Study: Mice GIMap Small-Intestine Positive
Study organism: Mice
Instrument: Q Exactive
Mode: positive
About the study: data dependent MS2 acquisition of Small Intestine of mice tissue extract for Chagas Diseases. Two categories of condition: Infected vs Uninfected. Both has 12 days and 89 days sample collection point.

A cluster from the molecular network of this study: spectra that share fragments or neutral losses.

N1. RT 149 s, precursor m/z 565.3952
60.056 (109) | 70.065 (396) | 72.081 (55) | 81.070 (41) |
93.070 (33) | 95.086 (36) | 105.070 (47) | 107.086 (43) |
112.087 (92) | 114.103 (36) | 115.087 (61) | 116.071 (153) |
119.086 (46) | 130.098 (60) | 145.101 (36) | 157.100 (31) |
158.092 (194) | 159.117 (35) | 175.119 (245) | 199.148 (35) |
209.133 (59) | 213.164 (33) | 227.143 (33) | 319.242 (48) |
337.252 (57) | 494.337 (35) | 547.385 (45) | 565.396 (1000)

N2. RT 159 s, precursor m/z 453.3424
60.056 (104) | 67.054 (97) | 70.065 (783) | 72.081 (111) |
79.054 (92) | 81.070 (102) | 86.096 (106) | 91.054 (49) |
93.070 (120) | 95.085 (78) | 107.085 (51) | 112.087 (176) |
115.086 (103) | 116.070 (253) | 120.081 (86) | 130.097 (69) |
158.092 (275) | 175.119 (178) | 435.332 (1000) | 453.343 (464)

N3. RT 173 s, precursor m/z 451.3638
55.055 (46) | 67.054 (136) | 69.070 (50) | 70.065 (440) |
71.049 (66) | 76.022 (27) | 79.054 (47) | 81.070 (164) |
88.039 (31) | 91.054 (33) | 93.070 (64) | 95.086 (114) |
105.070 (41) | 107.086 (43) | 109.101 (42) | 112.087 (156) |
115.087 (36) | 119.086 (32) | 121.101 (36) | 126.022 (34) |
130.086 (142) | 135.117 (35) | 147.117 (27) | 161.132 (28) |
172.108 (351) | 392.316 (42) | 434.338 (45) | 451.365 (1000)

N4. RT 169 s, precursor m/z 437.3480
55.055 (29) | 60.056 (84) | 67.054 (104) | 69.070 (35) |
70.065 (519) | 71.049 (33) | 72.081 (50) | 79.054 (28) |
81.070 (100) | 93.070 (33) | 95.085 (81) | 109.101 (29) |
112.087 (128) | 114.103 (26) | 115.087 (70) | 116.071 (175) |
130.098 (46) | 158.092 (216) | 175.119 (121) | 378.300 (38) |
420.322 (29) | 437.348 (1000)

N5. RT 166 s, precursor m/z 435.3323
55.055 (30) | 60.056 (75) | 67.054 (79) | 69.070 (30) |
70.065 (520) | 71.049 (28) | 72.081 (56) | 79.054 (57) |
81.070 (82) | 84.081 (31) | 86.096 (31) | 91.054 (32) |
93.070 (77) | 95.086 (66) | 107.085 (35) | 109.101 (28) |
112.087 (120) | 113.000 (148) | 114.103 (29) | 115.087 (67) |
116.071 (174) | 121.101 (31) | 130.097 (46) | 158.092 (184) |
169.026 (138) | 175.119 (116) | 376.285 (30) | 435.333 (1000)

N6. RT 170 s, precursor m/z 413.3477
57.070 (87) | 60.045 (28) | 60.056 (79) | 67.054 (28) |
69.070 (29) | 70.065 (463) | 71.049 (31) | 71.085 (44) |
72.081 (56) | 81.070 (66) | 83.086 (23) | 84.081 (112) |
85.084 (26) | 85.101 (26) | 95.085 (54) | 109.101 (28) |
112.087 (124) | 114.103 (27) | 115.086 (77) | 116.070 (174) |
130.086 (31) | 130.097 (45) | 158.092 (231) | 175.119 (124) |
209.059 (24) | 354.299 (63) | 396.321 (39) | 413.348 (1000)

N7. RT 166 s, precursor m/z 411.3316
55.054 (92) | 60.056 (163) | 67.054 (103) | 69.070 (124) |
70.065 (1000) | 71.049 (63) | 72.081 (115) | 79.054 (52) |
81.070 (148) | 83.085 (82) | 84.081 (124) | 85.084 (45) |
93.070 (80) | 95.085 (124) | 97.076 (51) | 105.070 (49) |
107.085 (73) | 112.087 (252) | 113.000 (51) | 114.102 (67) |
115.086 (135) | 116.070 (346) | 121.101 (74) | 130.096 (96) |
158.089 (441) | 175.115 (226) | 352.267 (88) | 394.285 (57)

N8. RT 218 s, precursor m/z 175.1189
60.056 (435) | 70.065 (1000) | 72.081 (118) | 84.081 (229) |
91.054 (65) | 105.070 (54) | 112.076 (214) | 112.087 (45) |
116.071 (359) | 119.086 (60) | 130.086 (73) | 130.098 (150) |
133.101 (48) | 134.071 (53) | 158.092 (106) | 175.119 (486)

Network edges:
N4 vs N7: delta m/z 26.016, +C2H2
N2 vs N7: delta m/z 42.011, +C2H2O
N7 vs N8: delta m/z 236.213, +C16H28O
N4 vs N5: delta m/z 2.016, +H2
N4 vs N6: delta m/z 24.000, +C2
N3 vs N4: delta m/z 14.016, +CH2
N1 vs N4: delta m/z 128.047, +C6H8O3

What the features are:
N7: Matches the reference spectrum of FA 16:1 amide of arginine: C22H42N4O3, ion [M+H]+.
N4: Ion C24H45N4O3+, likely [M+H]+ of C24H44N4O3; structure open. Likely class: Carboxylic acids and derivatives. Estimated probability 0.98.
N2: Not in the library, but it fragments like FA 18:3 amide of arginine offset by +18.0106 = +H2O. That gives C24H45N4O4+. Suggests water added: a hydrated form, or a less dehydrated ion of the same compound. Treat the relationship as a lead only.
N8: Tentative: Arginine (C6H14N4O2, [M+H]+), N=C(N)NCCCC(N)C(=O)O, or a close isomer.
N5: Ion C24H43N4O3+, likely [M+H]+ of C24H42N4O3; structure open. Likely class: Carboxylic acids and derivatives.
N6: Level 2: C16:0 N-Acyl Arginine | C22H44N4O3 | [M+H]+ | O=C(O)C(CCCN=C(N)N)NC(=O)CCCCCCCCCCCCCCC Chain, branch and double-bond positions are not determined.
N3: Level 3: related to FA 18:2 amide of arginine, with +CH2 (+14.0157 Da). Formula C25H46N4O3, [M+H]+. Suggests one more CH2 (methylated form or homolog). The scaffold is a hypothesis.
N1: C30H52N4O6, seen as [M+H]+. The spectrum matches Arg-CA, OC(=O)C(CCCN=C(N)N)NC(=O)CCC(C)C1CCC2C3C(O)CC4CC(O)CCC4(C)C3CC(O)C12C (MSI level 2).
